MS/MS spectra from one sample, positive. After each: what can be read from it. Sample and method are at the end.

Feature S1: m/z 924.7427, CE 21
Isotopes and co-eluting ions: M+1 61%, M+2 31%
(184.0733 1000) C5H15NO4P+
(924.7409 874) precursor
Which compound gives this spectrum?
Level 3: PC 46:3 | C54H102NO8P | [M+H]+. tR 9.9 min.

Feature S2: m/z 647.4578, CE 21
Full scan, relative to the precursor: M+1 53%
(347.1777 9) C20H28O3P+
(441.2903 32)
(591.3960 10) C38H56O3P+ (loss of C4H8)
(647.4582 1000) precursor
Which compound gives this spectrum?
Ion C42H64O3P+, likely [M+H]+ of C42H63O3P; structure open. Class: Benzene and substituted derivatives. tR 9.9 min.
Structure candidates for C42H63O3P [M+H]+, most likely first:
0.44 Irgafos 168, CC(C)(C)c1ccc(OP(Oc2ccc(C(C)(C)C)cc2C(C)(C)C)Oc2ccc(C(C)(C)C)cc2C(C)(C)C)c(C(C)(C)C)c1
0.03 tris(3,5-ditert-butylphenyl) phosphite, CC(C)(C)c1cc(OP(Oc2cc(C(C)(C)C)cc(C(C)(C)C)c2)Oc2cc(C(C)(C)C)cc(C(C)(C)C)c2)cc(C(C)(C)C)c1
0.53 none of these

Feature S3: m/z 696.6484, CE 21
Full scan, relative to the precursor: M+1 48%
(77.1002 196)
(102.1278 288)
(122.0172 215)
(158.9642 391)
(226.8013 204)
(285.2428 289) C17H33O3+
(311.2960 363)
(313.2733 722) C19H37O3+
(397.2282 204)
(423.3832 678) C27H51O3+
(451.4128 324)
(661.6125 1000) C43H81O4+ (loss of H2O + NH3)
(696.6492 943) precursor
Annotation?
Composition C43H86NO5+; not identified further. Class: Glycerolipids. tR 9.9 min.

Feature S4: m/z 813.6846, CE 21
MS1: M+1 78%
(133.8669 41)
(134.8430 40)
(184.0733 1000) C5H15NO4P+
(207.9983 181)
(316.3566 42)
(338.0150 43)
(460.6607 42)
(580.3678 43)
(606.5577 52) C35H77NO4P+
(607.7415 41)
(628.5395 57)
(813.6881 445) precursor
Which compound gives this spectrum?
SM 42:2;O2, C47H93N2O6P, [M+H]+; sphingomyelin by its class-specific fragments. tR 10.0 min.

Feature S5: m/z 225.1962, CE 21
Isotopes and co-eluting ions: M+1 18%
(64.9134 5)
(88.1122 7) C5H14N+
(100.1120 56) C6H14N+ (piece *NC1CCCCC1)
(102.1277 41) C6H16N+
(122.9881 6)
(225.1962 1000) precursor
What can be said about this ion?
Dicyclohexylurea, O=C(NC1CCCCC1)NC1CCCCC1; C13H24N2O, [M+H]+. No standard was run. Class: Organic carbonic acids and derivatives. tR 10.0 min.
Structure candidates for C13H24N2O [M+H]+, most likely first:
0.92 Dicyclohexylurea, O=C(NC1CCCCC1)NC1CCCCC1
0.08 none of these

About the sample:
Organism: Homo sapiens; human cytomegalovirus
MS platform: Thermo Orbitrap Exploris 240
Sample: strain: primary human foreskin fibroblasts (HFF); material: cultured primary fibroblast cells; time: 72 hours post infection; dose: 100 ug/mL; treatment: HCMV infection with phosphonoacetic acid; method: positive mode, reversed phase C18
Study: Measuring PC lipids in HCMV infected fibroblasts treated with phosphonoacetic acid (PAA).
